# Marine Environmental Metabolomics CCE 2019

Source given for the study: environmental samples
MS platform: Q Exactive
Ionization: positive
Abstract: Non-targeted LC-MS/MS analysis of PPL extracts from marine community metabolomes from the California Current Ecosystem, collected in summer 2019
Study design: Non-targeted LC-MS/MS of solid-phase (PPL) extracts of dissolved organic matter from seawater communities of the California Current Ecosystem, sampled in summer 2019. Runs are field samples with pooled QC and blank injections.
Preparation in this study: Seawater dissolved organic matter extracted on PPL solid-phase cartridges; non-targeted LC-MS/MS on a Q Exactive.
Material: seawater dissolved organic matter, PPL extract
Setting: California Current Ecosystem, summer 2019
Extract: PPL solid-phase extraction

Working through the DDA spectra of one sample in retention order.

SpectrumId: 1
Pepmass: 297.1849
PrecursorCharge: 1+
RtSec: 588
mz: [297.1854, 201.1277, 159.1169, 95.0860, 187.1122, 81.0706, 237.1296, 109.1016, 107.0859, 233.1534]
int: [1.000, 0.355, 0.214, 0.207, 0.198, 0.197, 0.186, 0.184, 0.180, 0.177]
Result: Composition C20H25O2+; not identified further.
Annotated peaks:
  81.0706 C6H9+
  95.0860 C7H11+
  107.0859 C8H11+ (C12H14O2 lost)
  109.1016 C8H13+ (C12H12O2 lost)
  159.1169 C12H15+ (C8H10O2 lost)
  187.1122 C13H15O+ (C7H10O lost)
  201.1277 C14H17O+ (C6H8O lost)
  233.1534 C15H21O2+ (C5H4 lost)
  297.1854 C20H25O2+ precursor

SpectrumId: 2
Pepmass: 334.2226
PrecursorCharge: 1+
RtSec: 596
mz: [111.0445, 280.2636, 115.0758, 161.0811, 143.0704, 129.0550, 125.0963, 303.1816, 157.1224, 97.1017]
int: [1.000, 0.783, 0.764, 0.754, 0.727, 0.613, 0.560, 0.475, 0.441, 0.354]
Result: Likely formula C16H28O6 ([M+NH4]+, ion C16H32NO6+). Likely class: Fatty Acyls.
Annotated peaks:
  97.1017 C7H13+
  111.0445 C6H7O2+
  115.0758 C6H11O2+
  125.0963 C8H13O+
  129.0550 C6H9O3+
  143.0704 C7H11O3+ (C9H21NO3 lost)
  157.1224 C9H17O2+ (C7H15NO4 lost)
  161.0811 C7H13O4+ (C9H19NO2 lost)
  303.1816 C15H27O6+ (CH5N lost)

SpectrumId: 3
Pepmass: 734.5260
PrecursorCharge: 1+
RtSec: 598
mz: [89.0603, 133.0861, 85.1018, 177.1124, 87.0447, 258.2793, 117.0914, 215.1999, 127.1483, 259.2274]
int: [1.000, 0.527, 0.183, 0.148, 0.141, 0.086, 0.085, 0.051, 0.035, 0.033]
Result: Likely formula C35H72O14 ([M+NH4]+, ion C35H76NO14+).
Annotated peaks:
  85.1018 C6H13+
  87.0447 C4H7O2+
  89.0603 C4H9O2+
  117.0914 C6H13O2+
  133.0861 C6H13O3+
  177.1124 C8H17O4+
  258.2793 C16H36NO+
Ranked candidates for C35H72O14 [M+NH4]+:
  CCCCCCCCCOCCOCCOCCOCCOCCOCCOCCOCCOCCOCCOCCOCCOCCO (0.48)
  none of these (0.52)

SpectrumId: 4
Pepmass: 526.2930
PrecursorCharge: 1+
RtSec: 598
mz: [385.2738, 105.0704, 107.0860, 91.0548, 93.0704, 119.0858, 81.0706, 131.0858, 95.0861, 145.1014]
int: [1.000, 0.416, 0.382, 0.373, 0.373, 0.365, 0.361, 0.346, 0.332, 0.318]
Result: Composition C27H45NO7P+; not identified further.
Annotated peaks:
  81.0706 C6H9+
  91.0548 C7H7+
  93.0704 C7H9+
  95.0861 C7H11+
  105.0704 C8H9+
  107.0860 C8H11+
  119.0858 C9H11+
  131.0858 C10H11+
  145.1014 C11H13+
  385.2738 C25H37O3+ (C2H8NO4P lost)

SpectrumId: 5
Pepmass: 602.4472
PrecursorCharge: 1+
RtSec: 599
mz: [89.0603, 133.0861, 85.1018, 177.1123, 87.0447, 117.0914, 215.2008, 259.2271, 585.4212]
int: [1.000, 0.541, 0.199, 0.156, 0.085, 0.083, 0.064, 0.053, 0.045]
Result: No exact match. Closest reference: Polidocanol, CCCCCCCCCCCCOCCOCCOCCOCCOCCOCCOCCOCCOCCO ([M+NH4]+ 600.4681), shifted by +1.9793 (+O -CH2). That gives C29H60O11 ([M+NH4]+). The link is tentative.
Annotated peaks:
  85.1018 C6H13+
  87.0447 C4H7O2+
  89.0603 C4H9O2+
  117.0914 C6H13O2+
  133.0861 C6H13O3+
  177.1123 C8H17O4+
  215.2008 C13H27O2+
  259.2271 C15H31O3+
  585.4212 C29H61O11+ (NH3 lost)

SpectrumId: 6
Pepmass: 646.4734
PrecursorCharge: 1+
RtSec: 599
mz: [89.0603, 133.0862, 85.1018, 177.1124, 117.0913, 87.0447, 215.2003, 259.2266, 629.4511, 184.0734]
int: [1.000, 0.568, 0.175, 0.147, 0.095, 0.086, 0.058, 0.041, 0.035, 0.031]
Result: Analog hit: Polidocanol | CCCCCCCCCCCCOCCOCCOCCOCCOCCOCCOCCOCCOCCO | [M+NH4]+ | delta +46.0055 | +CH2O2. Formula C31H64O12, [M+NH4]+. The scaffold is a hypothesis.
Annotated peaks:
  85.1018 C6H13+
  87.0447 C4H7O2+
  89.0603 C4H9O2+
  117.0913 C6H13O2+
  133.0862 C6H13O3+
  177.1124 C8H17O4+
  215.2003 C13H27O2+
  259.2266 C15H31O3+

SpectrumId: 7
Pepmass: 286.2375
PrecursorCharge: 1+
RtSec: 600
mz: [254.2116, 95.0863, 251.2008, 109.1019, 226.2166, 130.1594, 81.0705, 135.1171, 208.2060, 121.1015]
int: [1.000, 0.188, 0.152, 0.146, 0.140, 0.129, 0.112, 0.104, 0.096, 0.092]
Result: Composition C16H32NO3+; not identified further.
Annotated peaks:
  81.0705 C6H9+
  95.0863 C7H11+ (C9H21NO3 lost)
  109.1019 C8H13+ (C8H19NO3 lost)
  121.1015 C9H13+ (C7H19NO3 lost)
  130.1594 C8H20N+ (C8H12O3 lost)
  135.1171 C10H15+ (C6H17NO3 lost)
  208.2060 C14H26N+ (C2H6O3 lost)
  226.2166 C14H28NO+ (C2H4O2 lost)
  251.2008 C16H27O2+ (H2O + NH3 lost)
  254.2116 C15H28NO2+ (CH4O lost)

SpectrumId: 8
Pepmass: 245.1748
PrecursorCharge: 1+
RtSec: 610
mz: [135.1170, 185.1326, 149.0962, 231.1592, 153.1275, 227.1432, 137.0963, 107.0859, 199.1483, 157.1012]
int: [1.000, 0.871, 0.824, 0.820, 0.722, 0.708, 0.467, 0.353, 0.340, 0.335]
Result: Likely formula C13H24O4 ([M+H]+, ion C13H25O4+).
Annotated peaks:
  107.0859 C8H11+ (C5H14O4 lost)
  135.1170 C10H15+ (C3H10O4 lost)
  149.0962 C10H13O+ (C3H12O3 lost)
  153.1275 C10H17O+ (C3H8O3 lost)
  157.1012 C12H13+ (CH12O4 lost)
  231.1592 C12H23O4+ (CH2 lost)

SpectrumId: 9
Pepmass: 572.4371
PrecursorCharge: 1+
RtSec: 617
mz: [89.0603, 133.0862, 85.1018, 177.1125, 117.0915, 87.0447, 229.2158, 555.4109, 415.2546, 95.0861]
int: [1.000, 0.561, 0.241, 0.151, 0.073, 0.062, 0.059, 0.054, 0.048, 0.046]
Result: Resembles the [M+NH4]+ spectrum of Polidocanol (CCCCCCCCCCCCOCCOCCOCCOCCOCCOCCOCCOCCOCCO, m/z 600.4681); the precursor differs by -C2H4. Likely C28H58O10, observed as [M+NH4]+. The scaffold is a hypothesis.
Annotated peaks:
  85.1018 C6H13+
  87.0447 C4H7O2+
  89.0603 C4H9O2+
  117.0915 C6H13O2+
  133.0862 C6H13O3+
  177.1125 C8H17O4+
  415.2546 C18H39O10+ (C10H23N lost)
  555.4109 C28H59O10+ (NH3 lost)

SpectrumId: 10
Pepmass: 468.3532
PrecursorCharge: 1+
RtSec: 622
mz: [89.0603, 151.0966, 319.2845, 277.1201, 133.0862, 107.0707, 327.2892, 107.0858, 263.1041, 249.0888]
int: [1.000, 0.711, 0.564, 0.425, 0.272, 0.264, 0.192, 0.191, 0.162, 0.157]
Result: Likely formula C23H46O8 ([M+NH4]+, ion C23H50NO8+).
Annotated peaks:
  89.0603 C4H9O2+
  107.0707 C4H11O3+
  107.0858 C8H11+
  133.0862 C6H13O3+
  151.0966 C6H15O4+
  319.2845 C18H39O4+ (C5H11NO4 lost)

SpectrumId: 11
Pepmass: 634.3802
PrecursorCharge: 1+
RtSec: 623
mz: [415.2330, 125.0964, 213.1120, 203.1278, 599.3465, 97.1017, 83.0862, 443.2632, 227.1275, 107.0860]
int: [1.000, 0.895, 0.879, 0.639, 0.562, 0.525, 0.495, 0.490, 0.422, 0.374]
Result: Likely formula C31H52O12 ([M+NH4]+, ion C31H56NO12+).
Annotated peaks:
  83.0862 C6H11+
  97.1017 C7H13+
  107.0860 C8H11+
  125.0964 C8H13O+
  203.1278 C10H19O4+
  213.1120 C11H17O4+
  227.1275 C12H19O4+
  415.2330 C21H35O8+

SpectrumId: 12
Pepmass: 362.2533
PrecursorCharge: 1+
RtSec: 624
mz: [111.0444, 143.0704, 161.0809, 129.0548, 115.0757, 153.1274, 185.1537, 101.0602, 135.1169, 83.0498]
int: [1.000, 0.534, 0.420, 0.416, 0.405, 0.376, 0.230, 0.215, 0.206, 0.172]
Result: Composition C18H36NO6+; not identified further.
Annotated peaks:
  83.0498 C5H7O+
  101.0602 C5H9O2+
  111.0444 C6H7O2+
  115.0757 C6H11O2+
  129.0548 C6H9O3+
  135.1169 C10H15+
  143.0704 C7H11O3+
  153.1274 C10H17O+
  161.0809 C7H13O4+
  185.1537 C11H21O2+ (C7H15NO4 lost)

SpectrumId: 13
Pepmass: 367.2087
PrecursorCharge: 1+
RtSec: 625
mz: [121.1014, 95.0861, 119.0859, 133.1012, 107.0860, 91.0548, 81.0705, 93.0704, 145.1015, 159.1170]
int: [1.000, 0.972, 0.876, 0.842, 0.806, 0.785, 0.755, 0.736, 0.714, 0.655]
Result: Composition C18H32NaO6+; not identified further. Another ion of the same compound would help confirm this.
Annotated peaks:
  81.0705 C6H9+
  91.0548 C7H7+
  93.0704 C7H9+
  95.0861 C7H11+
  107.0860 C8H11+
  119.0859 C9H11+
  121.1014 C9H13+
  133.1012 C10H13+
  145.1015 C11H13+
  159.1170 C12H15+

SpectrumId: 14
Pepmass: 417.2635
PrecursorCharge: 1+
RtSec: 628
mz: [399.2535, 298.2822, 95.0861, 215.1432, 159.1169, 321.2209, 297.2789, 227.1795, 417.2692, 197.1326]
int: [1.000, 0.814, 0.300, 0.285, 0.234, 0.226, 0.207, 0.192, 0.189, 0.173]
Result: Composition C25H37O5+; not identified further.
Annotated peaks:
  95.0861 C7H11+
  159.1169 C12H15+
  197.1326 C15H17+
  215.1432 C15H19O+
  227.1795 C17H23+ (C8H14O5 lost)
  399.2535 C25H35O4+ (H2O lost)
  417.2692 C25H37O5+ precursor

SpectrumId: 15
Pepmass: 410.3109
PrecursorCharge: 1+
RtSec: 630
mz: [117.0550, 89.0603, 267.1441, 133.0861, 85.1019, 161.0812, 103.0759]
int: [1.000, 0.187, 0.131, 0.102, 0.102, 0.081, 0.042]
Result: Likely formula C20H40O7 ([M+NH4]+, ion C20H44NO7+).
Annotated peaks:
  85.1019 C6H13+
  89.0603 C4H9O2+
  103.0759 C5H11O2+
  117.0550 C5H9O3+
  133.0861 C6H13O3+
  161.0812 C7H13O4+
  267.1441 C11H23O7+ (C9H21N lost)
Ranked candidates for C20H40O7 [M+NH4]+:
  CCCCCCCCCOCCOCCOCCOCCOCC(=O)OC (in silico) (0.21)
  none of these (0.79)

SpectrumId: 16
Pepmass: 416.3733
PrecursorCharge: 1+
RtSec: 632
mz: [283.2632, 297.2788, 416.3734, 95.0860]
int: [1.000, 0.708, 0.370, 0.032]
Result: Composition C24H50NO4+; not identified further.
Annotated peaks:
  283.2632 C18H35O2+ (C6H15NO2 lost)
  297.2788 C19H37O2+ (C5H13NO2 lost)
  416.3734 C24H50NO4+ precursor

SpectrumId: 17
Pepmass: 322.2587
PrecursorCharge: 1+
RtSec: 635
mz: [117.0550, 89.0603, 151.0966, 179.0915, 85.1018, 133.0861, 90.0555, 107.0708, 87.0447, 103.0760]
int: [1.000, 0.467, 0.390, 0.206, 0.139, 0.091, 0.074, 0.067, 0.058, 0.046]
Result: Likely formula C16H32O5 ([M+NH4]+, ion C16H36NO5+).
Annotated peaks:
  85.1018 C6H13+
  87.0447 C4H7O2+
  89.0603 C4H9O2+
  103.0760 C5H11O2+
  107.0708 C4H11O3+
  117.0550 C5H9O3+
  133.0861 C6H13O3+ (C10H23NO2 lost)
  151.0966 C6H15O4+ (C10H21NO lost)
  179.0915 C7H15O5+ (C9H21N lost)

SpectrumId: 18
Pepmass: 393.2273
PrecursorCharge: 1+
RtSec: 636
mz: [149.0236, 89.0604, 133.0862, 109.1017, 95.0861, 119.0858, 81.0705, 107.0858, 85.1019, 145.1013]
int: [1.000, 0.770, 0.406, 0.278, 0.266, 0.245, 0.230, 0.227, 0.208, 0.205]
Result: Likely formula C22H32O6 ([M+H]+, ion C22H33O6+).
Annotated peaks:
  81.0705 C6H9+
  85.1019 C6H13+
  95.0861 C7H11+
  107.0858 C8H11+
  109.1017 C8H13+
  119.0858 C9H11+
  145.1013 C11H13+
  149.0236 C8H5O3+

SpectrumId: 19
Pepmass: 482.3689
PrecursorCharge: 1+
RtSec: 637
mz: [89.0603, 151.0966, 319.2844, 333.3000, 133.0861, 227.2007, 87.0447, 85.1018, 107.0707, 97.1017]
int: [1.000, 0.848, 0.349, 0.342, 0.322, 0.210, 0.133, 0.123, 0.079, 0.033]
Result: Likely formula C24H48O8 ([M+NH4]+, ion C24H52NO8+).
Annotated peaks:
  85.1018 C6H13+
  87.0447 C4H7O2+
  89.0603 C4H9O2+
  107.0707 C4H11O3+
  133.0861 C6H13O3+
  151.0966 C6H15O4+
  227.2007 C14H27O2+
  319.2844 C18H39O4+ (C6H13NO4 lost)
  333.3000 C19H41O4+ (C5H11NO4 lost)
Ranked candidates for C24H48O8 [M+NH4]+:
  CCCCCCCCCCCC(=O)OCCOCCOCCOCCOCCOCCO (0.14)
  none of these (0.86)

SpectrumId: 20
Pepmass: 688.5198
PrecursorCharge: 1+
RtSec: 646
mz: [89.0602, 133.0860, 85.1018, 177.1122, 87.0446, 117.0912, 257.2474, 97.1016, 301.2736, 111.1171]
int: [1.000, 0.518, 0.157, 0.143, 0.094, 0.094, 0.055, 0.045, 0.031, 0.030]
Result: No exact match. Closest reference: Polidocanol, CCCCCCCCCCCCOCCOCCOCCOCCOCCOCCOCCOCCOCCO ([M+NH4]+ 600.4681), shifted by +88.0524 (+C4H8O2). So [M+NH4]+ of C34H70O12. The link is tentative.
Annotated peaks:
  85.1018 C6H13+
  87.0446 C4H7O2+
  89.0602 C4H9O2+
  97.1016 C7H13+
  111.1171 C8H15+
  117.0912 C6H13O2+
  133.0860 C6H13O3+
  177.1122 C8H17O4+
  257.2474 C16H33O2+
  301.2736 C18H37O3+
